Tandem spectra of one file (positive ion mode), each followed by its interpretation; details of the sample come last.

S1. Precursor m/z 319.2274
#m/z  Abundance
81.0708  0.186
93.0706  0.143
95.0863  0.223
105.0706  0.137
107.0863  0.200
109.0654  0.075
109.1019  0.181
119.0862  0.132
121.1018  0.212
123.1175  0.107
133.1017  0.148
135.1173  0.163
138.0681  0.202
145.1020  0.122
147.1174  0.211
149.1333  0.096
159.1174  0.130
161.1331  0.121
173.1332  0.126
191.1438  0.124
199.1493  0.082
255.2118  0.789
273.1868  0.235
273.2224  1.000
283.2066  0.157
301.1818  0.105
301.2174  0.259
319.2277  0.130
Composition C20H31O3+; not identified further. Estimated probability 1.00. tR 995 s.
Peak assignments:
  m/z 81.0708 C6H9+
  m/z 93.0706 C7H9+
  m/z 95.0863 C7H11+
  m/z 105.0706 C8H9+
  m/z 107.0863 C8H11+
  m/z 109.0654 C7H9O+
  m/z 109.1019 C8H13+
  m/z 119.0862 C9H11+
  m/z 121.1018 C9H13+
  m/z 123.1175 C9H15+
  m/z 133.1017 C10H13+
  m/z 135.1173 C10H15+
  m/z 138.0681 C8H10O2+•
  m/z 145.1020 C11H13+
  m/z 147.1174 C11H15+
  m/z 149.1333 C11H17+
  m/z 159.1174 C12H15+
  m/z 161.1331 C12H17+
  m/z 173.1332 C13H17+
  m/z 191.1438 C13H19O+
  m/z 199.1493 C15H19+
  m/z 255.2118 C19H27+ (CH2O2 + H2O lost)
  m/z 273.1868 C18H25O2+ (C2H6O lost)
  m/z 273.2224 C19H29O+ (CH2O2 lost)
  m/z 283.2066 C20H27O+ (2 H2O lost)
  m/z 301.2174 C20H29O2+ (H2O lost)
  m/z 319.2277 C20H31O3+ (precursor)

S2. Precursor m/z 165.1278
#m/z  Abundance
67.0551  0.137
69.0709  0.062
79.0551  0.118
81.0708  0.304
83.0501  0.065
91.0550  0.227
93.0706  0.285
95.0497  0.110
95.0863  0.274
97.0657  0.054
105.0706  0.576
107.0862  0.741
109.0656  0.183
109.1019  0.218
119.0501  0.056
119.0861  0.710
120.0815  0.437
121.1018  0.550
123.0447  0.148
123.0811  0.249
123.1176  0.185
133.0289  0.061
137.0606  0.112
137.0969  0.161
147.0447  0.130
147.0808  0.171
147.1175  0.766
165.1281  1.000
Level 4: C11H17O+. tR 996 s.
Peak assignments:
  m/z 67.0551 C5H7+ (C6H10O lost)
  m/z 69.0709 C5H9+ (C6H8O lost)
  m/z 79.0551 C6H7+ (C5H10O lost)
  m/z 81.0708 C6H9+ (C5H8O lost)
  m/z 83.0501 C5H7O+ (C6H10 lost)
  m/z 91.0550 C7H7+ (C4H10O lost)
  m/z 93.0706 C7H9+ (C4H8O lost)
  m/z 95.0497 C6H7O+ (C5H10 lost)
  m/z 95.0863 C7H11+ (C4H6O lost)
  m/z 97.0657 C6H9O+ (C5H8 lost)
  m/z 105.0706 C8H9+ (C3H8O lost)
  m/z 107.0862 C8H11+ (C3H6O lost)
  m/z 109.0656 C7H9O+ (C4H8 lost)
  m/z 109.1019 C8H13+ (C3H4O lost)
  m/z 119.0861 C9H11+ (C2H6O lost)
  m/z 121.1018 C9H13+ (C2H4O lost)
  m/z 123.0811 C8H11O+ (C3H6 lost)
  m/z 123.1176 C9H15+ (C2H2O lost)
  m/z 137.0969 C9H13O+ (C2H4 lost)
  m/z 147.1175 C11H15+ (H2O lost)
  m/z 165.1281 C11H17O+ (precursor)

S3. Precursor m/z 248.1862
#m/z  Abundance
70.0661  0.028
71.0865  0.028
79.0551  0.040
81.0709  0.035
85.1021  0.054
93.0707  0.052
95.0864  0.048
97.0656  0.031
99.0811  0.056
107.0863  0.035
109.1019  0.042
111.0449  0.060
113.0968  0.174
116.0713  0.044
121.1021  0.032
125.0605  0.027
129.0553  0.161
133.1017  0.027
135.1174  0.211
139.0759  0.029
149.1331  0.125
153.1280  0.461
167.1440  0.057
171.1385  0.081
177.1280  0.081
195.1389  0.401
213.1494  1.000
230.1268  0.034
Likely formula C12H22O4 ([M+NH4]+, ion C12H26NO4+). Estimated probability 0.99. tR 996 s.
Peak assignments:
  m/z 79.0551 C6H7+
  m/z 85.1021 C6H13+
  m/z 93.0707 C7H9+
  m/z 95.0864 C7H11+
  m/z 99.0811 C6H11O+
  m/z 109.1019 C8H13+
  m/z 111.0449 C6H7O2+
  m/z 113.0968 C7H13O+
  m/z 129.0553 C6H9O3+
  m/z 135.1174 C10H15+
  m/z 149.1331 C11H17+ (CH9NO4 lost)
  m/z 153.1280 C10H17O+ (C2H9NO3 lost)
  m/z 167.1440 C11H19O+ (CH7NO3 lost)
  m/z 171.1385 C10H19O2+ (C2H7NO2 lost)
  m/z 177.1280 C12H17O+ (H9NO3 lost)
  m/z 195.1389 C12H19O2+ (2 H2O + NH3 lost)
  m/z 213.1494 C12H21O3+ (H2O + NH3 lost)

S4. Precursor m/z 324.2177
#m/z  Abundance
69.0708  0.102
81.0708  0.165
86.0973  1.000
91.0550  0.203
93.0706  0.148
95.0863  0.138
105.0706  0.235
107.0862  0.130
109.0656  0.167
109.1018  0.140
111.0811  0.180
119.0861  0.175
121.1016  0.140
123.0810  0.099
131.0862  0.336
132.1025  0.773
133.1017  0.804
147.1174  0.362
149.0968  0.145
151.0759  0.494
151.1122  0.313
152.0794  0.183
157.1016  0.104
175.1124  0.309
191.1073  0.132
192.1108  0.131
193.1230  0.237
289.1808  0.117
Composition C18H30NO4+; not identified further. Likely class: Carboxylic acids and derivatives. Estimated probability 1.00. tR 998 s.
Peak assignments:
  m/z 69.0708 C5H9+
  m/z 81.0708 C6H9+
  m/z 86.0973 C5H12N+
  m/z 91.0550 C7H7+
  m/z 93.0706 C7H9+
  m/z 95.0863 C7H11+
  m/z 105.0706 C8H9+
  m/z 107.0862 C8H11+
  m/z 109.0656 C7H9O+
  m/z 109.1018 C8H13+
  m/z 111.0811 C7H11O+
  m/z 119.0861 C9H11+
  m/z 121.1016 C9H13+
  m/z 123.0810 C8H11O+
  m/z 131.0862 C10H11+
  m/z 132.1025 C6H14NO2+
  m/z 133.1017 C10H13+
  m/z 147.1174 C11H15+
  m/z 149.0968 C10H13O+
  m/z 151.0759 C9H11O2+
  m/z 151.1122 C10H15O+
  m/z 157.1016 C12H13+
  m/z 175.1124 C12H15O+
  m/z 191.1073 C12H15O2+
  m/z 193.1230 C12H17O2+
  m/z 289.1808 C18H25O3+ (H2O + NH3 lost)

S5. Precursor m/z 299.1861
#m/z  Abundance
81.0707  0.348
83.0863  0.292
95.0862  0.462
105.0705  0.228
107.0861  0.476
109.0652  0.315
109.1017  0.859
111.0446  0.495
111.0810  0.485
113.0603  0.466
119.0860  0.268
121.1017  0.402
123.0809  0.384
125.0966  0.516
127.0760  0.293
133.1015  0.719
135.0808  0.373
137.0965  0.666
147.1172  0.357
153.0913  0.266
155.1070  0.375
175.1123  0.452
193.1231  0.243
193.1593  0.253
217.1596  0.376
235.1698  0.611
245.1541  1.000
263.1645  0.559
Composition C16H27O5+; not identified further. Estimated probability 0.99. tR 998 s.
Peak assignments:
  m/z 81.0707 C6H9+
  m/z 83.0863 C6H11+
  m/z 95.0862 C7H11+
  m/z 105.0705 C8H9+
  m/z 107.0861 C8H11+
  m/z 109.0652 C7H9O+
  m/z 109.1017 C8H13+
  m/z 111.0446 C6H7O2+
  m/z 111.0810 C7H11O+
  m/z 113.0603 C6H9O2+
  m/z 119.0860 C9H11+
  m/z 121.1017 C9H13+
  m/z 123.0809 C8H11O+
  m/z 125.0966 C8H13O+
  m/z 127.0760 C7H11O2+
  m/z 133.1015 C10H13+
  m/z 135.0808 C9H11O+
  m/z 137.0965 C9H13O+
  m/z 147.1172 C11H15+
  m/z 153.0913 C9H13O2+
  m/z 155.1070 C9H15O2+
  m/z 193.1231 C12H17O2+
  m/z 193.1593 C13H21O+
  m/z 217.1596 C15H21O+ (CH6O4 lost)
  m/z 235.1698 C15H23O2+ (CH2O2 + H2O lost)
  m/z 245.1541 C16H21O2+ (3 H2O lost)

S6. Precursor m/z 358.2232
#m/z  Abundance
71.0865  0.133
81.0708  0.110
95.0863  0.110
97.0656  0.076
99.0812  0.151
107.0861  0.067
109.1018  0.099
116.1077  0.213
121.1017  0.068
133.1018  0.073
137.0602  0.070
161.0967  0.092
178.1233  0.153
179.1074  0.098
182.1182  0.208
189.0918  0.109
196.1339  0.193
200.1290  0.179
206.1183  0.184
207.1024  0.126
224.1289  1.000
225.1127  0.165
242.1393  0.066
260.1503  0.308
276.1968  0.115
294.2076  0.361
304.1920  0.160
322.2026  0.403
Composition C18H32NO6+; not identified further. Estimated probability 0.96. tR 999 s.
Peak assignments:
  m/z 71.0865 C5H11+
  m/z 81.0708 C6H9+
  m/z 95.0863 C7H11+
  m/z 97.0656 C6H9O+
  m/z 99.0812 C6H11O+
  m/z 107.0861 C8H11+
  m/z 109.1018 C8H13+
  m/z 116.1077 C6H14NO+
  m/z 121.1017 C9H13+
  m/z 133.1018 C10H13+
  m/z 137.0602 C8H9O2+
  m/z 161.0967 C11H13O+
  m/z 178.1233 C11H16NO+
  m/z 179.1074 C11H15O2+
  m/z 182.1182 C10H16NO2+
  m/z 189.0918 C12H13O2+
  m/z 196.1339 C11H18NO2+
  m/z 200.1290 C10H18NO3+
  m/z 224.1289 C12H18NO3+
  m/z 225.1127 C12H17O4+
  m/z 242.1393 C12H20NO4+
  m/z 260.1503 C12H22NO5+ (C6H10O lost)
  m/z 276.1968 C17H26NO2+ (CH6O4 lost)
  m/z 294.2076 C17H28NO3+ (CH2O2 + H2O lost)
  m/z 304.1920 C18H26NO3+ (3 H2O lost)
  m/z 322.2026 C18H28NO4+ (2 H2O lost)

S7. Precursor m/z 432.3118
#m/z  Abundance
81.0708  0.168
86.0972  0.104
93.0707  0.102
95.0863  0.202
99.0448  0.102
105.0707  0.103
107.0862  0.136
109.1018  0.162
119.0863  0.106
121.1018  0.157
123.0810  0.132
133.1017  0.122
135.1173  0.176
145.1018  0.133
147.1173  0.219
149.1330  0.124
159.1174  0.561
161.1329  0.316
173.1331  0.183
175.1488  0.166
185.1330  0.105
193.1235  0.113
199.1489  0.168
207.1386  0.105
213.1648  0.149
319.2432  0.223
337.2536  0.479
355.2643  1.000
Composition C26H42NO4+; not identified further. Likely class: Steroids and steroid derivatives. Estimated probability 0.97. tR 999 s.
Peak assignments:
  m/z 81.0708 C6H9+
  m/z 86.0972 C5H12N+
  m/z 93.0707 C7H9+
  m/z 95.0863 C7H11+
  m/z 99.0448 C5H7O2+
  m/z 105.0707 C8H9+
  m/z 107.0862 C8H11+
  m/z 109.1018 C8H13+
  m/z 119.0863 C9H11+
  m/z 121.1018 C9H13+
  m/z 123.0810 C8H11O+
  m/z 133.1017 C10H13+
  m/z 135.1173 C10H15+
  m/z 145.1018 C11H13+
  m/z 147.1173 C11H15+
  m/z 149.1330 C11H17+
  m/z 159.1174 C12H15+
  m/z 161.1329 C12H17+
  m/z 173.1331 C13H17+
  m/z 175.1488 C13H19+
  m/z 185.1330 C14H17+
  m/z 193.1235 C12H17O2+
  m/z 199.1489 C15H19+
  m/z 207.1386 C13H19O2+
  m/z 213.1648 C16H21+
  m/z 319.2432 C24H31+
  m/z 337.2536 C24H33O+ (C2H9NO3 lost)
  m/z 355.2643 C24H35O2+ (C2H7NO2 lost)

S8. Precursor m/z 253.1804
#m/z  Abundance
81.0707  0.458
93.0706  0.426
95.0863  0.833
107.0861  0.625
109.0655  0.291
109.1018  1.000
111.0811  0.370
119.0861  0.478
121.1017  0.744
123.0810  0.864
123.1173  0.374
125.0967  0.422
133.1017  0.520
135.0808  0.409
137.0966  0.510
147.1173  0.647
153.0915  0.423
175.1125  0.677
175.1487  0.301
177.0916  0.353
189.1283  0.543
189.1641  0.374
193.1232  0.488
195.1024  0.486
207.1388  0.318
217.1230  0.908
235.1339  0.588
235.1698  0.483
Composition C15H25O3+; not identified further. Estimated probability 1.00. tR 999 s.
Peak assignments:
  m/z 81.0707 C6H9+
  m/z 93.0706 C7H9+
  m/z 95.0863 C7H11+
  m/z 107.0861 C8H11+
  m/z 109.0655 C7H9O+
  m/z 109.1018 C8H13+
  m/z 111.0811 C7H11O+
  m/z 119.0861 C9H11+
  m/z 121.1017 C9H13+
  m/z 123.0810 C8H11O+
  m/z 123.1173 C9H15+
  m/z 125.0967 C8H13O+
  m/z 133.1017 C10H13+
  m/z 135.0808 C9H11O+
  m/z 137.0966 C9H13O+
  m/z 147.1173 C11H15+
  m/z 153.0915 C9H13O2+
  m/z 175.1125 C12H15O+ (C3H10O2 lost)
  m/z 175.1487 C13H19+ (C2H6O3 lost)
  m/z 189.1283 C13H17O+ (C2H8O2 lost)
  m/z 189.1641 C14H21+ (CH2O2 + H2O lost)
  m/z 193.1232 C12H17O2+ (C3H8O lost)
  m/z 195.1024 C11H15O3+ (C4H10 lost)
  m/z 207.1388 C13H19O2+ (C2H6O lost)
  m/z 235.1698 C15H23O2+ (H2O lost)

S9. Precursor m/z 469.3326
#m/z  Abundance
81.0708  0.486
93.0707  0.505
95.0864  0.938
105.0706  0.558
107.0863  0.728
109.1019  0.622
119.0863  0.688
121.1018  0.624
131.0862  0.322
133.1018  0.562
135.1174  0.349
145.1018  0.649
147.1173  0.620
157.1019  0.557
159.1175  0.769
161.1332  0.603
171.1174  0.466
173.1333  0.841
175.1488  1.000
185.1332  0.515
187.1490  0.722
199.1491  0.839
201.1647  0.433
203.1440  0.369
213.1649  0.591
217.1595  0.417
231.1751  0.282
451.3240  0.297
Composition C30H45O4+; not identified further. Estimated probability 1.00. tR 1000 s.
Peak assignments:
  m/z 81.0708 C6H9+
  m/z 93.0707 C7H9+
  m/z 95.0864 C7H11+
  m/z 105.0706 C8H9+
  m/z 107.0863 C8H11+
  m/z 109.1019 C8H13+
  m/z 119.0863 C9H11+
  m/z 121.1018 C9H13+
  m/z 131.0862 C10H11+
  m/z 133.1018 C10H13+
  m/z 135.1174 C10H15+
  m/z 145.1018 C11H13+
  m/z 147.1173 C11H15+
  m/z 157.1019 C12H13+
  m/z 159.1175 C12H15+
  m/z 161.1332 C12H17+
  m/z 171.1174 C13H15+
  m/z 173.1333 C13H17+
  m/z 175.1488 C13H19+
  m/z 185.1332 C14H17+
  m/z 187.1490 C14H19+
  m/z 199.1491 C15H19+
  m/z 201.1647 C15H21+
  m/z 203.1440 C14H19O+
  m/z 213.1649 C16H21+
  m/z 217.1595 C15H21O+
  m/z 231.1751 C16H23O+
  m/z 451.3240 C30H43O3+ (H2O lost)

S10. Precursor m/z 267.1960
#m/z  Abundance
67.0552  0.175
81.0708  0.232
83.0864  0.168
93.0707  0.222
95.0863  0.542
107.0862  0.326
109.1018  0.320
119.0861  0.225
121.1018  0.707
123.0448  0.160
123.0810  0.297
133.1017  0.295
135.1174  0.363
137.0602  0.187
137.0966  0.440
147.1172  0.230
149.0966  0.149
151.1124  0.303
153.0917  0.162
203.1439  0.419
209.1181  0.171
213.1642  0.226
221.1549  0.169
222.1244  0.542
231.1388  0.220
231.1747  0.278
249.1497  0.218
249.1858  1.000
Composition C16H27O3+; not identified further. Estimated probability 1.00. tR 1000 s.
Peak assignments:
  m/z 67.0552 C5H7+
  m/z 81.0708 C6H9+
  m/z 83.0864 C6H11+
  m/z 93.0707 C7H9+
  m/z 95.0863 C7H11+
  m/z 107.0862 C8H11+
  m/z 109.1018 C8H13+
  m/z 119.0861 C9H11+
  m/z 121.1018 C9H13+
  m/z 123.0448 C7H7O2+
  m/z 123.0810 C8H11O+
  m/z 133.1017 C10H13+
  m/z 135.1174 C10H15+
  m/z 137.0602 C8H9O2+
  m/z 137.0966 C9H13O+
  m/z 147.1172 C11H15+
  m/z 149.0966 C10H13O+
  m/z 151.1124 C10H15O+
  m/z 153.0917 C9H13O2+
  m/z 203.1439 C14H19O+ (C2H8O2 lost)
  m/z 209.1181 C12H17O3+ (C4H10 lost)
  m/z 213.1642 C16H21+ (3 H2O lost)
  m/z 221.1549 C14H21O2+ (C2H6O lost)
  m/z 231.1747 C16H23O+ (2 H2O lost)
  m/z 249.1858 C16H25O2+ (H2O lost)

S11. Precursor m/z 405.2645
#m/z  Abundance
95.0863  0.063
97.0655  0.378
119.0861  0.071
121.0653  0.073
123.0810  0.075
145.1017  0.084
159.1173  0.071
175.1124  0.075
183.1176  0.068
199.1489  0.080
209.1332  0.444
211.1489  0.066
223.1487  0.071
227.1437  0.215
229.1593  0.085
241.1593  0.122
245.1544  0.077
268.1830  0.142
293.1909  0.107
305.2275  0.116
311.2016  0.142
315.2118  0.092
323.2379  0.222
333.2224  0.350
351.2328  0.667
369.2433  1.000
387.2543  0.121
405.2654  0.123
Composition C24H37O5+; not identified further. Likely class: Steroids and steroid derivatives. Estimated probability 1.00. tR 1001 s.
Peak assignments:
  m/z 95.0863 C7H11+
  m/z 97.0655 C6H9O+
  m/z 119.0861 C9H11+
  m/z 121.0653 C8H9O+
  m/z 123.0810 C8H11O+
  m/z 145.1017 C11H13+
  m/z 159.1173 C12H15+
  m/z 175.1124 C12H15O+
  m/z 183.1176 C14H15+
  m/z 199.1489 C15H19+
  m/z 209.1332 C16H17+
  m/z 211.1489 C16H19+
  m/z 227.1437 C16H19O+
  m/z 229.1593 C16H21O+
  m/z 241.1593 C17H21O+
  m/z 245.1544 C16H21O2+
  m/z 268.1830 C19H24O+•
  m/z 293.1909 C21H25O+
  m/z 305.2275 C23H29+
  m/z 311.2016 C21H27O2+ (C3H10O3 lost)
  m/z 315.2118 C24H27+ (H10O5 lost)
  m/z 323.2379 C23H31O+ (CH6O4 lost)
  m/z 333.2224 C24H29O+ (H8O4 lost)
  m/z 351.2328 C24H31O2+ (3 H2O lost)
  m/z 369.2433 C24H33O3+ (2 H2O lost)
  m/z 387.2543 C24H35O4+ (H2O lost)
  m/z 405.2654 C24H37O5+ (precursor)

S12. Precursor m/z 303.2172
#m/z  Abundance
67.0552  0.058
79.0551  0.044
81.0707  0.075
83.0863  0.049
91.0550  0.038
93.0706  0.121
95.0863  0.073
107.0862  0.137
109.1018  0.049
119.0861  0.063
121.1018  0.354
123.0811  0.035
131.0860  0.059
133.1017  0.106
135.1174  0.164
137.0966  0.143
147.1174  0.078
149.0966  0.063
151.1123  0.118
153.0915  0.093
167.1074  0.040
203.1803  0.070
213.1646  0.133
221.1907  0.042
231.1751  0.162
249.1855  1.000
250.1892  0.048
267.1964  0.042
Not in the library, but it fragments like 13,14-dihydro Prostaglandin F1-alpha (CCCCCC(O)CCC1C(O)CC(O)C1CCCCCCC(=O)O) offset by -56.0626 = -C4H8. That gives C16H30O5 ([M+H]+). The link is tentative. tR 1001 s.
Peak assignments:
  m/z 67.0552 C5H7+
  m/z 79.0551 C6H7+
  m/z 81.0707 C6H9+
  m/z 83.0863 C6H11+
  m/z 91.0550 C7H7+
  m/z 93.0706 C7H9+
  m/z 95.0863 C7H11+
  m/z 107.0862 C8H11+
  m/z 109.1018 C8H13+
  m/z 119.0861 C9H11+
  m/z 121.1018 C9H13+
  m/z 131.0860 C10H11+
  m/z 133.1017 C10H13+
  m/z 135.1174 C10H15+
  m/z 147.1174 C11H15+
  m/z 213.1646 C16H21+ (H10O5 lost)
  m/z 231.1751 C16H23O+ (H8O4 lost)
  m/z 249.1855 C16H25O2+ (3 H2O lost)
  m/z 267.1964 C16H27O3+ (2 H2O lost)

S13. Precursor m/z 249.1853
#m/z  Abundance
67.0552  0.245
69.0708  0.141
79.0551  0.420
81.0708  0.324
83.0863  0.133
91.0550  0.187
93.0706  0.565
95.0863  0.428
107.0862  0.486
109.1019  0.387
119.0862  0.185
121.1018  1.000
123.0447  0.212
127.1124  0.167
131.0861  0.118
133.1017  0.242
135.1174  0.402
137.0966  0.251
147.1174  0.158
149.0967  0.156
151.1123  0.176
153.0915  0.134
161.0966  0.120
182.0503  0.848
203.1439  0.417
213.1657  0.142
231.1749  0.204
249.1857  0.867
Composition C16H25O2+; not identified further. Estimated probability 1.00. Possibly an in-source product of S10. tR 1001 s.
Peak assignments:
  m/z 67.0552 C5H7+
  m/z 69.0708 C5H9+
  m/z 79.0551 C6H7+
  m/z 81.0708 C6H9+
  m/z 83.0863 C6H11+
  m/z 91.0550 C7H7+
  m/z 93.0706 C7H9+
  m/z 95.0863 C7H11+
  m/z 107.0862 C8H11+
  m/z 109.1019 C8H13+
  m/z 119.0862 C9H11+
  m/z 121.1018 C9H13+
  m/z 123.0447 C7H7O2+
  m/z 127.1124 C8H15O+
  m/z 131.0861 C10H11+
  m/z 133.1017 C10H13+
  m/z 135.1174 C10H15+
  m/z 137.0966 C9H13O+
  m/z 147.1174 C11H15+
  m/z 149.0967 C10H13O+
  m/z 151.1123 C10H15O+ (C6H10O lost)
  m/z 153.0915 C9H13O2+ (C7H12 lost)
  m/z 161.0966 C11H13O+ (C5H12O lost)
  m/z 203.1439 C14H19O+ (C2H6O lost)
  m/z 213.1657 C16H21+ (2 H2O lost)
  m/z 231.1749 C16H23O+ (H2O lost)
  m/z 249.1857 C16H25O2+ (precursor)

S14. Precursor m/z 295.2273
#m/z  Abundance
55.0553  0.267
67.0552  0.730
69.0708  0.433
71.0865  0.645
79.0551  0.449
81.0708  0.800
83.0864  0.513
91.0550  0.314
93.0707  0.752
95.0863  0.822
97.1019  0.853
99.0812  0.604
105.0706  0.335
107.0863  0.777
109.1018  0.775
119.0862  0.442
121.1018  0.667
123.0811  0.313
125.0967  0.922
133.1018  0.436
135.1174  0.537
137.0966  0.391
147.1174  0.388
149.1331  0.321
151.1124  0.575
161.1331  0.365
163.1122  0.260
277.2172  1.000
Composition C18H31O3+; not identified further. Estimated probability 1.00. tR 1002 s.
Peak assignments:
  m/z 55.0553 C4H7+
  m/z 67.0552 C5H7+
  m/z 69.0708 C5H9+
  m/z 71.0865 C5H11+
  m/z 79.0551 C6H7+
  m/z 81.0708 C6H9+
  m/z 83.0864 C6H11+
  m/z 91.0550 C7H7+
  m/z 93.0707 C7H9+
  m/z 95.0863 C7H11+
  m/z 97.1019 C7H13+
  m/z 99.0812 C6H11O+
  m/z 105.0706 C8H9+
  m/z 107.0863 C8H11+
  m/z 109.1018 C8H13+
  m/z 119.0862 C9H11+
  m/z 121.1018 C9H13+
  m/z 123.0811 C8H11O+
  m/z 125.0967 C8H13O+
  m/z 133.1018 C10H13+
  m/z 135.1174 C10H15+
  m/z 137.0966 C9H13O+
  m/z 147.1174 C11H15+
  m/z 149.1331 C11H17+
  m/z 151.1124 C10H15O+
  m/z 161.1331 C12H17+
  m/z 163.1122 C11H15O+
  m/z 277.2172 C18H29O2+ (H2O lost)

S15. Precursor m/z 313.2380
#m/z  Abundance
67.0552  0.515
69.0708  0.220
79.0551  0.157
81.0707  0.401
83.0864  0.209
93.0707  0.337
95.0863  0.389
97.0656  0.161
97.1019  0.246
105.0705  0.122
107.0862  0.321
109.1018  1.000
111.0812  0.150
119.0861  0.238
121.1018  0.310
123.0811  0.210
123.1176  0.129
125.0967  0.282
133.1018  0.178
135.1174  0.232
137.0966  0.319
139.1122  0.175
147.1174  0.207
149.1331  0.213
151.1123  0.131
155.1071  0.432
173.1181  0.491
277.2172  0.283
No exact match. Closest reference: FA 18:2;O ([M+H]+ 297.2424), shifted by +15.9949 (+O). So [M+H]+ of C18H32O4. Likely change: an extra oxygen (hydroxylated or oxidized form). The scaffold is a hypothesis. tR 1002 s.
Peak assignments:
  m/z 67.0552 C5H7+
  m/z 69.0708 C5H9+
  m/z 79.0551 C6H7+
  m/z 81.0707 C6H9+
  m/z 83.0864 C6H11+
  m/z 93.0707 C7H9+
  m/z 95.0863 C7H11+
  m/z 97.0656 C6H9O+
  m/z 97.1019 C7H13+
  m/z 105.0705 C8H9+
  m/z 107.0862 C8H11+
  m/z 109.1018 C8H13+
  m/z 111.0812 C7H11O+
  m/z 119.0861 C9H11+
  m/z 121.1018 C9H13+
  m/z 123.0811 C8H11O+
  m/z 123.1176 C9H15+
  m/z 125.0967 C8H13O+
  m/z 133.1018 C10H13+
  m/z 135.1174 C10H15+
  m/z 137.0966 C9H13O+
  m/z 139.1122 C9H15O+
  m/z 147.1174 C11H15+
  m/z 149.1331 C11H17+
  m/z 151.1123 C10H15O+
  m/z 155.1071 C9H15O2+
  m/z 277.2172 C18H29O2+ (2 H2O lost)

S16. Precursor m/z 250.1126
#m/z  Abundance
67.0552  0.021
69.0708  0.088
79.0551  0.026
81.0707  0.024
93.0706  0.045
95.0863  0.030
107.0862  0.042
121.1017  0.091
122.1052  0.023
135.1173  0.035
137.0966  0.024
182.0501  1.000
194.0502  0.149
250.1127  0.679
Likely formula C11H15N5S ([M+H]+, ion C11H16N5S+). Estimated probability 0.95. tR 1002 s.
Possible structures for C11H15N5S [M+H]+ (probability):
  N-(3-methylbut-2-enyl)-2-methylsulfanyl-7H-purin-6-amine, CSc1nc(NCC=C(C)C)c2[nH]cnc2n1, p=0.31
  not listed, p=0.69
Peak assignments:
  m/z 69.0708 C5H9+
  m/z 93.0706 C7H9+
  m/z 107.0862 C8H11+
  m/z 182.0501 C6H8N5S+ (C5H8 lost)
  m/z 194.0502 C7H8N5S+ (C4H8 lost)
  m/z 250.1127 C11H16N5S+ (precursor)

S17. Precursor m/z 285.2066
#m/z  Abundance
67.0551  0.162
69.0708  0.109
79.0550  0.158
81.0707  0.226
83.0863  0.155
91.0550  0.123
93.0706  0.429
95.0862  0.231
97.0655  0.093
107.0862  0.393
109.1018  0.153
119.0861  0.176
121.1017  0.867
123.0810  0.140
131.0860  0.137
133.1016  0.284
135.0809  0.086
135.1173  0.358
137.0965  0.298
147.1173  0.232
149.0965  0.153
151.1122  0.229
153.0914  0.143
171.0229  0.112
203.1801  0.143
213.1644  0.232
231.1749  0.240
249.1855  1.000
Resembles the [M+H-H2O]+ spectrum of FA 18:2;O3 (m/z 311.2217); the precursor differs by -C2H2. Ion formula C16H29O4+. The link is tentative. tR 1003 s.
Peak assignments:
  m/z 67.0551 C5H7+
  m/z 69.0708 C5H9+
  m/z 79.0550 C6H7+
  m/z 81.0707 C6H9+
  m/z 83.0863 C6H11+
  m/z 91.0550 C7H7+
  m/z 93.0706 C7H9+
  m/z 95.0862 C7H11+
  m/z 97.0655 C6H9O+
  m/z 107.0862 C8H11+
  m/z 109.1018 C8H13+
  m/z 119.0861 C9H11+
  m/z 121.1017 C9H13+
  m/z 123.0810 C8H11O+
  m/z 131.0860 C10H11+
  m/z 133.1016 C10H13+
  m/z 135.0809 C9H11O+
  m/z 135.1173 C10H15+
  m/z 137.0965 C9H13O+
  m/z 147.1173 C11H15+
  m/z 149.0965 C10H13O+
  m/z 151.1122 C10H15O+
  m/z 203.1801 C15H23+ (CH6O4 lost)
  m/z 213.1644 C16H21+ (H8O4 lost)
  m/z 231.1749 C16H23O+ (3 H2O lost)
  m/z 249.1855 C16H25O2+ (2 H2O lost)

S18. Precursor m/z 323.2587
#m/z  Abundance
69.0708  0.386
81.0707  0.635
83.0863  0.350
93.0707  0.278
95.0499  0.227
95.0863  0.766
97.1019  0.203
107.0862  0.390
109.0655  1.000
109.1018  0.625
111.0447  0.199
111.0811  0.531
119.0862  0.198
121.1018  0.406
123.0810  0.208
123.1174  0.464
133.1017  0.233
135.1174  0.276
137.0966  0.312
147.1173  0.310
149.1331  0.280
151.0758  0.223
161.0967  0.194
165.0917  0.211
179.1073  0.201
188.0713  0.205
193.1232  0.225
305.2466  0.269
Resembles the [M+H]+ spectrum of FA 20:4 (m/z 305.2475); the precursor differs by +H2O. That gives C20H35O3+. The scaffold is a hypothesis. tR 1008 s.
Peak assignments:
  m/z 69.0708 C5H9+
  m/z 81.0707 C6H9+
  m/z 83.0863 C6H11+
  m/z 93.0707 C7H9+
  m/z 95.0863 C7H11+
  m/z 97.1019 C7H13+
  m/z 107.0862 C8H11+
  m/z 109.0655 C7H9O+
  m/z 109.1018 C8H13+
  m/z 111.0811 C7H11O+
  m/z 119.0862 C9H11+
  m/z 121.1018 C9H13+
  m/z 123.0810 C8H11O+
  m/z 123.1174 C9H15+
  m/z 133.1017 C10H13+
  m/z 135.1174 C10H15+
  m/z 137.0966 C9H13O+
  m/z 147.1173 C11H15+
  m/z 149.1331 C11H17+
  m/z 161.0967 C11H13O+
  m/z 165.0917 C10H13O2+
  m/z 179.1073 C11H15O2+
  m/z 193.1232 C12H17O2+

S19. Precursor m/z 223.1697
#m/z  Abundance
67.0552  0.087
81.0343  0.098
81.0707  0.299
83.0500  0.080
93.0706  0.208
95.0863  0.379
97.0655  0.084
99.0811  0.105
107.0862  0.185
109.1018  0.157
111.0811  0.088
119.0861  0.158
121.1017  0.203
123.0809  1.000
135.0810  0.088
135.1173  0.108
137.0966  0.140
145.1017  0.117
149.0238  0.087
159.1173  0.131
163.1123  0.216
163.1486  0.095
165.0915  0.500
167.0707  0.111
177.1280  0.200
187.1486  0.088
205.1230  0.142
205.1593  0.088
Composition C14H23O2+; not identified further. Estimated probability 1.00. tR 1008 s.
Peak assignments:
  m/z 67.0552 C5H7+
  m/z 81.0343 C5H5O+
  m/z 81.0707 C6H9+
  m/z 83.0500 C5H7O+
  m/z 93.0706 C7H9+
  m/z 95.0863 C7H11+
  m/z 97.0655 C6H9O+
  m/z 99.0811 C6H11O+
  m/z 107.0862 C8H11+
  m/z 109.1018 C8H13+
  m/z 111.0811 C7H11O+
  m/z 119.0861 C9H11+
  m/z 121.1017 C9H13+
  m/z 123.0809 C8H11O+
  m/z 135.0810 C9H11O+ (C5H12O lost)
  m/z 135.1173 C10H15+ (C4H8O2 lost)
  m/z 137.0966 C9H13O+ (C5H10O lost)
  m/z 145.1017 C11H13+ (C3H10O2 lost)
  m/z 159.1173 C12H15+ (C2H8O2 lost)
  m/z 163.1123 C11H15O+ (C3H8O lost)
  m/z 163.1486 C12H19+ (C2H4O2 lost)
  m/z 165.0915 C10H13O2+ (C4H10 lost)
  m/z 177.1280 C12H17O+ (C2H6O lost)
  m/z 187.1486 C14H19+ (2 H2O lost)
  m/z 205.1593 C14H21O+ (H2O lost)

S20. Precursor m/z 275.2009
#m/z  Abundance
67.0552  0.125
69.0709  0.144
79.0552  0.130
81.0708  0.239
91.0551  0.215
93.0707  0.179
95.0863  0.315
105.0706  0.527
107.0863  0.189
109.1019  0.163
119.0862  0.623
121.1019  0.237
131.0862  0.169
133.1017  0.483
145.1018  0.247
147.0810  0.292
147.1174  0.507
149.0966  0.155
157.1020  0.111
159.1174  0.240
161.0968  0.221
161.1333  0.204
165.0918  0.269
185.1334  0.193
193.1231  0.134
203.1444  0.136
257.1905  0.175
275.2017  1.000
Composition C18H27O2+; not identified further. Likely class: Fatty Acyls. Estimated probability 1.00. tR 1009 s.
Peak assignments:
  m/z 67.0552 C5H7+
  m/z 69.0709 C5H9+
  m/z 79.0552 C6H7+
  m/z 81.0708 C6H9+
  m/z 91.0551 C7H7+
  m/z 93.0707 C7H9+
  m/z 95.0863 C7H11+
  m/z 105.0706 C8H9+
  m/z 107.0863 C8H11+
  m/z 109.1019 C8H13+
  m/z 119.0862 C9H11+
  m/z 121.1019 C9H13+
  m/z 131.0862 C10H11+
  m/z 133.1017 C10H13+
  m/z 145.1018 C11H13+
  m/z 147.0810 C10H11O+
  m/z 147.1174 C11H15+
  m/z 149.0966 C10H13O+
  m/z 157.1020 C12H13+
  m/z 159.1174 C12H15+
  m/z 161.0968 C11H13O+
  m/z 161.1333 C12H17+
  m/z 165.0918 C10H13O2+
  m/z 185.1334 C14H17+ (C4H10O2 lost)
  m/z 193.1231 C12H17O2+ (C6H10 lost)
  m/z 203.1444 C14H19O+ (C4H8O lost)
  m/z 257.1905 C18H25O+ (H2O lost)
  m/z 275.2017 C18H27O2+ (precursor)

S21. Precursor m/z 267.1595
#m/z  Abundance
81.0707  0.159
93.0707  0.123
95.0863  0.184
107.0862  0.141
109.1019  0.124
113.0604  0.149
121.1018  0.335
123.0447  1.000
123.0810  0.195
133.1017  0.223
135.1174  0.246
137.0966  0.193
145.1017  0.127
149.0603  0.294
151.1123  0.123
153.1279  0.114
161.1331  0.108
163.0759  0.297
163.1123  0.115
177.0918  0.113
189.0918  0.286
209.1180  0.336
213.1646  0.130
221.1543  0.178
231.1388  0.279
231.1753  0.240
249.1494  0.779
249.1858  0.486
Likely formula C15H22O4 ([M+H]+, ion C15H23O4+). Estimated probability 0.93. tR 1010 s.
Possible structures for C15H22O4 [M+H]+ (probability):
  O=C(O)CCCCCCCCc1ccc(O)c(O)c1, p=0.11
  O=C(O)CCCCCCCCc1cc(O)cc(O)c1 (in silico), p=0.03
  not listed, p=0.86
Peak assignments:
  m/z 81.0707 C6H9+
  m/z 93.0707 C7H9+
  m/z 95.0863 C7H11+
  m/z 107.0862 C8H11+
  m/z 109.1019 C8H13+
  m/z 113.0604 C6H9O2+
  m/z 121.1018 C9H13+
  m/z 123.0447 C7H7O2+
  m/z 123.0810 C8H11O+
  m/z 133.1017 C10H13+
  m/z 135.1174 C10H15+
  m/z 137.0966 C9H13O+
  m/z 145.1017 C11H13+
  m/z 149.0603 C9H9O2+
  m/z 151.1123 C10H15O+
  m/z 153.1279 C10H17O+
  m/z 161.1331 C12H17+
  m/z 163.0759 C10H11O2+
  m/z 163.1123 C11H15O+
  m/z 177.0918 C11H13O2+ (C4H10O2 lost)
  m/z 189.0918 C12H13O2+ (C3H10O2 lost)
  m/z 209.1180 C12H17O3+ (C3H6O lost)
  m/z 221.1543 C14H21O2+ (CH2O2 lost)
  m/z 231.1388 C15H19O2+ (2 H2O lost)
  m/z 249.1494 C15H21O3+ (H2O lost)

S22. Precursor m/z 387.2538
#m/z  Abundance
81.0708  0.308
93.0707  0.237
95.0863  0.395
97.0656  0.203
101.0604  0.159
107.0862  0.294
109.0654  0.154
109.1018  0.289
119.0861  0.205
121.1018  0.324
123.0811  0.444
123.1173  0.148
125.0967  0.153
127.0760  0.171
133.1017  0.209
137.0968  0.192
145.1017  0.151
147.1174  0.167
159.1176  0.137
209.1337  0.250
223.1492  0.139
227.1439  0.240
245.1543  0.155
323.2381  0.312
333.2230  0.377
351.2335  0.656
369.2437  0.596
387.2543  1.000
Composition C24H35O4+; not identified further. Likely class: Steroids and steroid derivatives. Estimated probability 1.00. tR 1010 s.
Peak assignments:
  m/z 81.0708 C6H9+
  m/z 93.0707 C7H9+
  m/z 95.0863 C7H11+
  m/z 97.0656 C6H9O+
  m/z 101.0604 C5H9O2+
  m/z 107.0862 C8H11+
  m/z 109.0654 C7H9O+
  m/z 109.1018 C8H13+
  m/z 119.0861 C9H11+
  m/z 121.1018 C9H13+
  m/z 123.0811 C8H11O+
  m/z 123.1173 C9H15+
  m/z 125.0967 C8H13O+
  m/z 127.0760 C7H11O2+
  m/z 133.1017 C10H13+
  m/z 137.0968 C9H13O+
  m/z 145.1017 C11H13+
  m/z 147.1174 C11H15+
  m/z 159.1176 C12H15+
  m/z 209.1337 C16H17+
  m/z 223.1492 C17H19+
  m/z 227.1439 C16H19O+
  m/z 245.1543 C16H21O2+
  m/z 323.2381 C23H31O+ (CH2O2 + H2O lost)
  m/z 333.2230 C24H29O+ (3 H2O lost)
  m/z 351.2335 C24H31O2+ (2 H2O lost)
  m/z 369.2437 C24H33O3+ (H2O lost)
  m/z 387.2543 C24H35O4+ (precursor)

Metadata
Source given for the study: C57BL/6
Mass spectrometer: Q-Exactive
Preparation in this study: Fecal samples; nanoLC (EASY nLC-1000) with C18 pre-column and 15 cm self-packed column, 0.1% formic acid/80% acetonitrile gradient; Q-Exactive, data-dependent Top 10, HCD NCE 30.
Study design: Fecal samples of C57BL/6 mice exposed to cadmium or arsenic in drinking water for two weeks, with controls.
Method: nanoLC Q-Exactive positive DDA
Title: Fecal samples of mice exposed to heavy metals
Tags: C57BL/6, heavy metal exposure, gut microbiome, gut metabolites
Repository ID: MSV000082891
